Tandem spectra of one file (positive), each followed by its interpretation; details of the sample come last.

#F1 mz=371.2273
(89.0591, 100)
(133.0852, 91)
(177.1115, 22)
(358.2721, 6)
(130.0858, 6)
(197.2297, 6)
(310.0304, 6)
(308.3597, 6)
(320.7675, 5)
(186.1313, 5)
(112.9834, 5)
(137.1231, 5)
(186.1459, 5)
[M+H]+ of C16H34O9: Octaethylene glycol, OCCOCCOCCOCCOCCOCCOCCOCCO, or an isomer much like it. Class: Organooxygen compounds. Retention time: 14.8 min.
Fragment ions: 89.0591 C4H9O2+ | 133.0852 C6H13O3+ | 177.1115 C8H17O4+
Ranked candidates for C16H34O9 [M+H]+: Octaethylene glycol, OCCOCCOCCOCCOCCOCCOCCOCCO, p=0.45 | something else, p=0.55

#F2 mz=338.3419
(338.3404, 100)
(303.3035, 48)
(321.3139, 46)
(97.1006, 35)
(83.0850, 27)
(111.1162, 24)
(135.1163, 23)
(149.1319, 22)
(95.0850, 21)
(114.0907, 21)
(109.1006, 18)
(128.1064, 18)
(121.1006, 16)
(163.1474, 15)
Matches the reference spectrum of FA 22:1 amide: C22H43NO, ion [M+H]+. Class: fatty acid amide. Retention time: 11.5 min.
Fragment ions: 83.0850 C6H11+ | 95.0850 C7H11+ | 97.1006 C7H13+ | 109.1006 C8H13+ | 111.1162 C8H15+ | 114.0907 C6H12NO+ | 121.1006 C9H13+ | 128.1064 C7H14NO+ | 135.1163 C10H15+ | 149.1319 C11H17+ | 163.1474 C12H19+ | 303.3035 C22H39+ (H2O + NH3 lost) | 321.3139 C22H41O+ (NH3 lost) | 338.3404 precursor

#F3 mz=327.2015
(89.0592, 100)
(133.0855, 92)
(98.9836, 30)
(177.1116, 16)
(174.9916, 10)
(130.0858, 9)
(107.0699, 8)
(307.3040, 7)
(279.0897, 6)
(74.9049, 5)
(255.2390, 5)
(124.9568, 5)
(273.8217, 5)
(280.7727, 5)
C14H30O8, seen as [M+H]+; assigned to heptaethylene glycol, OCCOCCOCCOCCOCCOCCOCCO. Class: Organooxygen compounds. Retention time: 14.7 min.
Fragment ions: 89.0592 C4H9O2+ | 107.0699 C4H11O3+ | 133.0855 C6H13O3+ | 177.1116 C8H17O4+
Ranked candidates for C14H30O8 [M+H]+: heptaethylene glycol, OCCOCCOCCOCCOCCOCCOCCO, p=0.91 | something else, p=0.09

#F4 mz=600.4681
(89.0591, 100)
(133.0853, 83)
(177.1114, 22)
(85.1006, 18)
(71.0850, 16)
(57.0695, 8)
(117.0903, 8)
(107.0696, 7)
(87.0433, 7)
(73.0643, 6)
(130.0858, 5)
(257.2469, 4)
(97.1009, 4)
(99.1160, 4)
The ion is C30H66NO10+. Class: Organooxygen compounds. Retention time: 11.1 min.
Fragment ions: 57.0695 C4H9+ | 71.0850 C5H11+ | 73.0643 C4H9O+ | 85.1006 C6H13+ | 87.0433 C4H7O2+ | 89.0591 C4H9O2+ | 107.0696 C4H11O3+ | 117.0903 C6H13O2+ | 133.0853 C6H13O3+ | 177.1114 C8H17O4+ | 257.2469 C16H33O2+

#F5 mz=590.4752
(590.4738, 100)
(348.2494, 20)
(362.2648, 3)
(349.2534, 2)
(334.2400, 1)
Ion C34H65NNaO5+, likely [M+Na]+ of C34H65NO5; structure open. Class: Carboxylic acids and derivatives. Retention time: 13.7 min.
Fragment ions: 348.2494 C19H35NNaO3+ | 362.2648 C20H37NNaO3+ | 590.4738 precursor
Ranked candidates for C34H65NO5 [M+Na]+: CC(C)CCCCCCCCCCCC(=O)OC(CCCCCCCCCCCC(C)C)CC(=O)NCC(=O)O, p=0.30 | NAGly 15:0/17:0, CCCCCCCCCCCCCCC(=O)OC(CCCCCCCC)CCCCCCCC(=O)NCC(=O)O, p=0.19 | CCCCCCCCCCCCCCC(CC(=O)NCC(=O)O)OC(=O)CCCCCCCCCCCC(C)C, p=0.06 | something else, p=0.45

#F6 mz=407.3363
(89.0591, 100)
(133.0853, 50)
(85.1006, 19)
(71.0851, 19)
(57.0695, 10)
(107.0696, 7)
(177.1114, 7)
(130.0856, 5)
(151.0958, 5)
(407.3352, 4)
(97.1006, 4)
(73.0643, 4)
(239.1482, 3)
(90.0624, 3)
Level 2: Laureth-5 | C22H46O6 | [M+H]+ | CCCCCCCCCCCCOCCOCCOCCOCCOCCO The spectrum does not place double bonds or branches. Class: Organic oxygen compounds / Organooxygen compounds. Retention time: 10.9 min.
Fragment ions: 57.0695 C4H9+ | 71.0851 C5H11+ | 73.0643 C4H9O+ | 85.1006 C6H13+ | 97.1006 C7H13+ | 151.0958 C6H15O4+ | 239.1482 C10H23O6+ | 407.3352 precursor

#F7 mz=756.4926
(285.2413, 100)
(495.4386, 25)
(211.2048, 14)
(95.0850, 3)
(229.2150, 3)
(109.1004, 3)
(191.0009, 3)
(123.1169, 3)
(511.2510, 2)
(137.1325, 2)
Head-group and chain ions give sulfoquinovosyldiacylglycerol: SQDG 14:0_14:0, C37H70O12S, [M+NH4]+. Branching and the place of the chain on the backbone are not determined. Retention time: 12.1 min.
Fragment ions: 211.2048 C14H27O+ | 285.2413 C17H33O3+ | 495.4386 C31H59O4+

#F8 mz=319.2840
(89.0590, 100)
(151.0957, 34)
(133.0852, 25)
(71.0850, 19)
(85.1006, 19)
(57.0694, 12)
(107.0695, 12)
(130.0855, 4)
Putatively Triethylene Glycol Monododecyl Ether (C18H38O4, [M+H]+): C(COCCO)OCCOCCCCCCCCCCCC Branching and double-bond position are not determined by this spectrum. Retention time: 10.2 min.
Fragment ions: 57.0694 C4H9+ | 71.0850 C5H11+ | 85.1006 C6H13+ | 107.0695 C4H11O3+ | 151.0957 C6H15O4+

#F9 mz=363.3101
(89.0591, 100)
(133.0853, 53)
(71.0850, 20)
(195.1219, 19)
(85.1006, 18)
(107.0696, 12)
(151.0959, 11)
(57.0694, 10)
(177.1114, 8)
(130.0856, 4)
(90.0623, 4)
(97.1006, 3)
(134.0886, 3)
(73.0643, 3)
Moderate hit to 3,6,9,12-Tetraoxatetracosan-1-ol, CCCCCCCCCCCCOCCOCCOCCOCCO; C20H42O5 as [M+H]+. The formula is firmer than the structure. Branching and double-bond position are not determined by this spectrum. Retention time: 10.6 min.
Fragment ions: 57.0694 C4H9+ | 71.0850 C5H11+ | 73.0643 C4H9O+ | 85.1006 C6H13+ | 97.1006 C7H13+ | 107.0696 C4H11O3+ | 151.0959 C6H15O4+ | 195.1219 C8H19O5+

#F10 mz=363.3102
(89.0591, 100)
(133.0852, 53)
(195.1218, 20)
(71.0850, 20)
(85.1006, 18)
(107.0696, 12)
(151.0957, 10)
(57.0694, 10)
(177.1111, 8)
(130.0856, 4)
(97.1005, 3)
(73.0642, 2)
C20H42O5, seen as [M+H]+. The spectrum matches 3,6,9,12-Tetraoxatetracosan-1-ol, CCCCCCCCCCCCOCCOCCOCCOCCO (MSI level 2). Chain isomers are possible. Retention time: 10.2 min.
Fragment ions: 57.0694 C4H9+ | 71.0850 C5H11+ | 73.0642 C4H9O+ | 85.1006 C6H13+ | 97.1005 C7H13+ | 107.0696 C4H11O3+ | 151.0957 C6H15O4+ | 195.1218 C8H19O5+

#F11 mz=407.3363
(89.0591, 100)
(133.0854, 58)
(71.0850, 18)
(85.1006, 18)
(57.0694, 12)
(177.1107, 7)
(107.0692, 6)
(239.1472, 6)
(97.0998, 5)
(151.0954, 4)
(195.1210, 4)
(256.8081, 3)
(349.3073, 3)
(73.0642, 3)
Laureth-5, C22H46O6, [M+H]+, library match (level 2). SMILES C(COCCOCCOCCOCCO)OCCCCCCCCCCCC Chain, branch and double-bond positions are not determined. Compound class: Organooxygen compounds. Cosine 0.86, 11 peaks. Retention time: 10.2 min.
Fragment ions: 57.0694 C4H9+ | 71.0850 C5H11+ | 73.0642 C4H9O+ | 85.1006 C6H13+ | 97.0998 C7H13+ | 151.0954 C6H15O4+ | 195.1210 C8H19O5+ | 239.1472 C10H23O6+

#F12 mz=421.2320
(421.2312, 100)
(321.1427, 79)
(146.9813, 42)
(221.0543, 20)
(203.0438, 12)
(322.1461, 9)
Ion C18H39NaO7P+, likely [M+Na]+ of C18H39O7P; structure open. Class: Organic phosphoric acids and derivatives. Retention time: 9.6 min.
Fragment ions: 146.9813 C2H5NaO4P+ | 203.0438 C6H13NaO4P+ | 221.0543 C6H15NaO5P+ | 321.1427 C12H27NaO6P+ | 421.2312 precursor
Ranked candidates for C18H39O7P [M+Na]+: Tri(butoxyethyl)phosphate, CCCCOCCOP(=O)(OCCOCCCC)OCCOCCCC, p=0.17 | something else, p=0.83

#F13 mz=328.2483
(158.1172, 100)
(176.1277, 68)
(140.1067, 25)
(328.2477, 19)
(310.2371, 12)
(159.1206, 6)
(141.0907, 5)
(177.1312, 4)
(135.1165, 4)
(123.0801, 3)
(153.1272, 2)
[M+H]+ of C18H33NO4; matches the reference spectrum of CC(C)CC1NC(=O)CCCCCCCC(C)OC(=O)CC1O. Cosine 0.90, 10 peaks. Retention time: 7.9 min.
Fragment ions: 123.0801 C8H11O+ | 135.1165 C10H15+ | 140.1067 C8H14NO+ | 158.1172 C8H16NO2+ | 176.1277 C8H18NO3+ | 310.2371 C18H32NO3+ (H2O lost) | 328.2477 precursor

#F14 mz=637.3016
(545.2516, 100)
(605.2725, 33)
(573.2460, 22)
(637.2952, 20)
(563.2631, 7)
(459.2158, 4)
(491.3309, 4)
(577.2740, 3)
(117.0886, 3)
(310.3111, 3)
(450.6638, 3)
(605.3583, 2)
Ion C37H41N4O6+, likely [M+H]+ of C37H40N4O6; structure open. Class: Tetrapyrroles and derivatives. Retention time: 11.2 min.
Fragment ions: 459.2158 C30H27N4O+ | 545.2516 C34H33N4O3+ (C3H8O3 lost) | 563.2631 C34H35N4O4+ (C3H6O2 lost) | 573.2460 C35H33N4O4+ (C2H8O2 lost) | 605.2725 C36H37N4O5+ (CH4O lost) | 637.2952 precursor
Ranked candidates for C37H40N4O6 [M+H]+: C=Cc1c(C)c2cc3nc(c(CC(=O)OC)c4nc(cc5[nH]c(cc1[nH]2)c(C)c5CC)C(C)=C4C(=O)OC)C(=CCC(=O)OC)C3C, p=0.26 | C=Cc1c(C)c2cc3nc(c(CCC(=O)OC)c4nc(cc5[nH]c(cc1[nH]2)c(C)c5CC)C(C)=C4C(=O)OC)C(CCC(=O)O)=C3C, p=0.03 | something else, p=0.71

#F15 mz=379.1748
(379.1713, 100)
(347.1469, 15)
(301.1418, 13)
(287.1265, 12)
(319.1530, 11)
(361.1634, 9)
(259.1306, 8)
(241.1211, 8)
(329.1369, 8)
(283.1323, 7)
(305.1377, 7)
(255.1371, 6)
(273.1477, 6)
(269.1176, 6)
Ion C20H27O7+, likely [M+H]+ of C20H26O7; structure open. Retention time: 6.8 min.
Fragment ions: 241.1211 C16H17O2+ | 255.1371 C17H19O2+ | 273.1477 C17H21O3+ | 283.1323 C18H19O3+ (C2H8O4 lost) | 287.1265 C17H19O4+ (C3H8O3 lost) | 301.1418 C18H21O4+ (C2H6O3 lost) | 305.1377 C17H21O5+ (C3H6O2 lost) | 319.1530 C18H23O5+ (C2H4O2 lost) | 329.1369 C19H21O5+ (CH6O2 lost) | 347.1469 C19H23O6+ (CH4O lost) | 361.1634 C20H25O6+ (H2O lost) | 379.1713 precursor

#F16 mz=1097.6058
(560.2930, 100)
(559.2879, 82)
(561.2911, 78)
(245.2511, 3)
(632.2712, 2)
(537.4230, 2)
Unknown. Retention time: 11.7 min.

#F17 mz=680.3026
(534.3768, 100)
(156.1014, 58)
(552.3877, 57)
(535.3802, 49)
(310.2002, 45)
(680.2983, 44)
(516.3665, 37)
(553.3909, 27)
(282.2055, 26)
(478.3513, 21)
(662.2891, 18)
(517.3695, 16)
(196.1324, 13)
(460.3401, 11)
Level 4: C30H47BrFN9O3 | [M+H]+. Retention time: 8.6 min.
Fragment ions: 156.1014 C8H14NO2+ | 196.1324 C11H18NO2+ | 282.2055 C16H28NO3+ | 310.2002 C18H24N5+ | 516.3665 C27H45FN8O+• | 552.3877 C30H48N8O2+• | 662.2891 C30H46BrFN9O2+ (H2O lost) | 680.2983 precursor

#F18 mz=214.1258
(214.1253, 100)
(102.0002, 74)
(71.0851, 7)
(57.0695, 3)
C11H19NOS, seen as [M+H]+; assigned to Octhilinone, CCCCCCCCn1sccc1=O. Retention time: 8.3 min.
Fragment ions: 57.0695 C4H9+ | 71.0851 C5H11+ | 102.0002 C3H4NOS+ | 214.1253 precursor
Ranked candidates for C11H19NOS [M+H]+: Octhilinone, CCCCCCCCn1sccc1=O, p=0.97 | something else, p=0.03

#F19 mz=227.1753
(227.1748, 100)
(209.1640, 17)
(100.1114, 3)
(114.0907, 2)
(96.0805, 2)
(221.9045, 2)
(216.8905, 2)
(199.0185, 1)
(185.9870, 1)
The ion is C12H23N2O2+. Retention time: 14.1 min.
Fragment ions: 96.0805 C6H10N+ | 100.1114 C6H14N+ | 114.0907 C6H12NO+ | 209.1640 C12H21N2O+ (H2O lost) | 227.1748 precursor

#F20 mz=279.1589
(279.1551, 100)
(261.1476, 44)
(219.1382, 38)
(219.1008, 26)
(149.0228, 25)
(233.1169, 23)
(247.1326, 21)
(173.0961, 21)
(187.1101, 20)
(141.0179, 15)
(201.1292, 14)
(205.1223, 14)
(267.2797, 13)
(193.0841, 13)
The ion is C16H23O4+. Retention time: 14.8 min.
Fragment ions: 141.0179 C6H5O4+ | 149.0228 C8H5O3+ | 173.0961 C12H13O+ | 187.1101 C13H15O+ (C3H8O3 lost) | 193.0841 C11H13O3+ (C5H10O lost) | 205.1223 C13H17O2+ (C3H6O2 lost) | 219.1008 C13H15O3+ (C3H8O lost) | 233.1169 C14H17O3+ (C2H6O lost) | 247.1326 C15H19O3+ (CH4O lost) | 261.1476 C16H21O3+ (H2O lost) | 279.1551 precursor

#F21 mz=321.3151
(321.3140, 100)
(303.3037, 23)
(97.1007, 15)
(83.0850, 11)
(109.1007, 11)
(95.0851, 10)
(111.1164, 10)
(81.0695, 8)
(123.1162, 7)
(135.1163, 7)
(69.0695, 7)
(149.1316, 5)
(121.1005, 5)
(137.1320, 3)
The ion is C22H41O+. Class: Fatty Acyls. Retention time: 11.5 min.
Fragment ions: 69.0695 C5H9+ | 81.0695 C6H9+ | 83.0850 C6H11+ | 95.0851 C7H11+ | 97.1007 C7H13+ | 109.1007 C8H13+ | 111.1164 C8H15+ | 121.1005 C9H13+ | 123.1162 C9H15+ | 135.1163 C10H15+ | 137.1320 C10H17+ | 149.1316 C11H17+ | 303.3037 C22H39+ (H2O lost) | 321.3140 precursor

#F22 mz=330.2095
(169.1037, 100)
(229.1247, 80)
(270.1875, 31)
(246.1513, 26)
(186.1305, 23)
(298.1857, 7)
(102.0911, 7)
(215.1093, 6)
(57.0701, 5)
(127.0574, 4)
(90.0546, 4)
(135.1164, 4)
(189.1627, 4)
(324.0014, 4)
Ion C17H32NO3S+, likely [M+H]+ of C17H31NO3S; structure open. Class: Carboxylic acids and derivatives. Retention time: 9.7 min.
Fragment ions: 57.0701 C4H9+ | 90.0546 C3H8NO2+ | 102.0911 C5H12NO+ | 127.0574 C7H11S+ | 169.1037 C10H17S+ | 186.1305 C10H20NS+ | 215.1093 C11H19O2S+ | 229.1247 C12H21O2S+ | 246.1513 C12H24NO2S+ (C5H8O lost) | 270.1875 C15H28NOS+ (C2H4O2 lost)

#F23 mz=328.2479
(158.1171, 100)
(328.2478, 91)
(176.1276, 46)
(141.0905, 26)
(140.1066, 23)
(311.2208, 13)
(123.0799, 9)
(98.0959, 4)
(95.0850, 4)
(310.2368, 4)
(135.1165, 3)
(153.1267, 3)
C18H33NO4, [M+H]+: CC(C)CC1NC(=O)CCCCCCCC(C)OC(=O)CC1O or an isomer (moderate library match). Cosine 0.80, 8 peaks. Retention time: 6.7 min.
Fragment ions: 123.0799 C8H11O+ | 135.1165 C10H15+ | 140.1066 C8H14NO+ | 158.1171 C8H16NO2+ | 176.1276 C8H18NO3+ | 310.2368 C18H32NO3+ (H2O lost) | 328.2478 precursor

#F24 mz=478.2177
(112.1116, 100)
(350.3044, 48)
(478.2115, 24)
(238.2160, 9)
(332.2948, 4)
Not annotated. Retention time: 7.9 min.

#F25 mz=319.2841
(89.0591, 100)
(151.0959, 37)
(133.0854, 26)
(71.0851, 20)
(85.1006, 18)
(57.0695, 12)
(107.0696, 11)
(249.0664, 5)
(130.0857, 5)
[M+H]+ of Triethylene Glycol Monododecyl Ether (C18H38O4); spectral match. CCCCCCCCCCCCOCCOCCOCCO Chain isomers are possible. Retention time: 10.5 min.
Fragment ions: 57.0695 C4H9+ | 71.0851 C5H11+ | 85.1006 C6H13+ | 107.0696 C4H11O3+ | 151.0959 C6H15O4+

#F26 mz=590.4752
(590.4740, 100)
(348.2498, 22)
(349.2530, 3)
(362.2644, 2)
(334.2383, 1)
Ion C34H65NNaO5+, likely [M+Na]+ of C34H65NO5; structure open. Class: Carboxylic acids and derivatives. Retention time: 13.7 min.
Fragment ions: 348.2498 C19H35NNaO3+ | 362.2644 C20H37NNaO3+ | 590.4740 precursor
Ranked candidates for C34H65NO5 [M+Na]+: CC(C)CCCCCCCCCCCC(=O)OC(CCCCCCCCCCCC(C)C)CC(=O)NCC(=O)O, p=0.30 | NAGly 15:0/17:0, CCCCCCCCCCCCCCC(=O)OC(CCCCCCCC)CCCCCCCC(=O)NCC(=O)O, p=0.19 | CCCCCCCCCCCCCCC(CC(=O)NCC(=O)O)OC(=O)CCCCCCCCCCCC(C)C, p=0.06 | something else, p=0.45

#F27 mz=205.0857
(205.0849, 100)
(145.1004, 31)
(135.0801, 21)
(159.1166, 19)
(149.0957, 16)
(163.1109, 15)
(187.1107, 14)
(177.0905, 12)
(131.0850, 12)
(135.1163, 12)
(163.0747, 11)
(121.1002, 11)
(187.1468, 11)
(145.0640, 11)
The ion is C12H13O3+. Retention time: 9.8 min.
Fragment ions: 121.1002 C9H13+ (C3O3 lost) | 131.0850 C10H11+ (C2H2O3 lost) | 135.0801 C9H11O+ (C3H2O2 lost) | 145.0640 C10H9O+ (C2H4O2 lost) | 149.0957 C10H13O+ (C2O2 lost) | 163.0747 C10H11O2+ (C2H2O lost) | 177.0905 C11H13O2+ (CO lost) | 205.0849 precursor

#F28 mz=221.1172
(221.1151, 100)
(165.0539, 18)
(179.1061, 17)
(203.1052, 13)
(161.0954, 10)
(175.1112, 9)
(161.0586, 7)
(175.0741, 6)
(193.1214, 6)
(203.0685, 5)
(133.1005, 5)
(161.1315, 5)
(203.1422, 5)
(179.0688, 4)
The ion is C13H17O3+. Retention time: 14.8 min.
Fragment ions: 133.1005 C10H13+ (C3H4O3 lost) | 161.0586 C10H9O2+ (C3H8O lost) | 161.0954 C11H13O+ (C2H4O2 lost) | 165.0539 C9H9O3+ (C4H8 lost) | 175.0741 C11H11O2+ (C2H6O lost) | 175.1112 C12H15O+ (CH2O2 lost) | 179.0688 C10H11O3+ (C3H6 lost) | 179.1061 C11H15O2+ (C2H2O lost) | 193.1214 C12H17O2+ (CO lost) | 203.1052 C13H15O2+ (H2O lost) | 221.1151 precursor

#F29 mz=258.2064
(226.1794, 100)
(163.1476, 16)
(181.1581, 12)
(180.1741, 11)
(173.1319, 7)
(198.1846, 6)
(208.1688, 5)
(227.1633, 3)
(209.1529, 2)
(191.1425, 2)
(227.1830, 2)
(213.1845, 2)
Ion C14H28NO3+, likely [M+H]+ of C14H27NO3; structure open. Class: Fatty Acyls. Retention time: 7.9 min.
Fragment ions: 163.1476 C12H19+ (C2H9NO3 lost) | 173.1319 C13H17+ (CH11NO3 lost) | 180.1741 C12H22N+ (C2H6O3 lost) | 181.1581 C12H21O+ (C2H7NO2 lost) | 198.1846 C12H24NO+ (C2H4O2 lost) | 208.1688 C13H22NO+ (CH6O2 lost) | 226.1794 C13H24NO2+ (CH4O lost)
Ranked candidates for C14H27NO3 [M+H]+: COC(=O)CCCCCCCCCCCC(N)=O (in silico), p=0.09 | 14-amino-14-oxotetradecanoic acid, NC(=O)CCCCCCCCCCCCC(=O)O (in silico), p=0.03 | something else, p=0.88

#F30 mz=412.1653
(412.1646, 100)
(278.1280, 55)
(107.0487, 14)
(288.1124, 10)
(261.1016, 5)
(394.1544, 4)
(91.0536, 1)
Neutral formula C25H21N3O3 ([M+H]+); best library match Coelenteramide, SMILES OC(Cc1ccc(O)cc1)=Nc1ncc(-c2ccc(O)cc2)nc1Cc1ccccc1. Belongs to Benzenoids / Benzene and substituted derivatives. Retention time: 6.9 min.
Fragment ions: 91.0536 C7H7+ benzyl/tropylium | 107.0487 C7H7O+ hydroxybenzyl | 261.1016 C17H13N2O+ | 278.1280 C17H16N3O+ | 288.1124 C18H14N3O+ | 412.1646 precursor

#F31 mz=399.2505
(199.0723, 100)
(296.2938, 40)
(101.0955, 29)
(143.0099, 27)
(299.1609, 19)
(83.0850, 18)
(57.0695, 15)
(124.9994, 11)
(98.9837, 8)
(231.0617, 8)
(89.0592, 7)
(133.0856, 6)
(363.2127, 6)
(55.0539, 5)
C18H39O7P, seen as [M+H]+; assigned to Tri(butoxyethyl)phosphate, CCCCOCCOP(=O)(OCCOCCCC)OCCOCCCC. Class: Organic phosphoric acids and derivatives. Retention time: 9.6 min.
Fragment ions: 55.0539 C4H7+ | 57.0695 C4H9+ | 83.0850 C6H11+ | 89.0592 C4H9O2+ | 98.9837 H4O4P+ | 101.0955 C6H13O+ | 124.9994 C2H6O4P+ | 133.0856 C6H13O3+ | 143.0099 C2H8O5P+ | 199.0723 C6H16O5P+ | 231.0617 C6H16O7P+ | 299.1609 C12H28O6P+
Ranked candidates for C18H39O7P [M+H]+: Tri(butoxyethyl)phosphate, CCCCOCCOP(=O)(OCCOCCCC)OCCOCCCC, p=0.92 | something else, p=0.08

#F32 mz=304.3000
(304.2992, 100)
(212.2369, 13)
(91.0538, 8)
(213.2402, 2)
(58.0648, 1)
[M]+ of C21H38N: Benzododecinium, CCCCCCCCCCCC[N+](C)(C)Cc1ccccc1, or an isomer much like it. Class: Benzene and substituted derivatives. Retention time: 8.7 min.
Fragment ions: 58.0648 C3H8N+ | 91.0538 C7H7+ | 212.2369 C14H30N+ (C7H8 lost) | 304.2992 precursor
Ranked candidates for C21H38N [M]+: Benzododecinium, CCCCCCCCCCCC[N+](C)(C)Cc1ccccc1, p=0.96 | something else, p=0.04

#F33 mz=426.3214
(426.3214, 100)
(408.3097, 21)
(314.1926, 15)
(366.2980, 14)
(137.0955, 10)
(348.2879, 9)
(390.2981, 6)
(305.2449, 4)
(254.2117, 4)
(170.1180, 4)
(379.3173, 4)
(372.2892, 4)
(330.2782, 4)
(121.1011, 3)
The ion is C24H44NO5+. Retention time: 6.7 min.
Fragment ions: 121.1011 C9H13+ | 137.0955 C9H13O+ | 330.2782 C22H36NO+ (C2H8O4 lost) | 348.2879 C22H38NO2+ (C2H6O3 lost) | 366.2980 C22H40NO3+ (C2H4O2 lost) | 390.2981 C24H40NO3+ (2 H2O lost) | 408.3097 C24H42NO4+ (H2O lost) | 426.3214 precursor

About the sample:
Source given for the study: environmental samples
Instrument: LTQ Orbitrap Elite
Material: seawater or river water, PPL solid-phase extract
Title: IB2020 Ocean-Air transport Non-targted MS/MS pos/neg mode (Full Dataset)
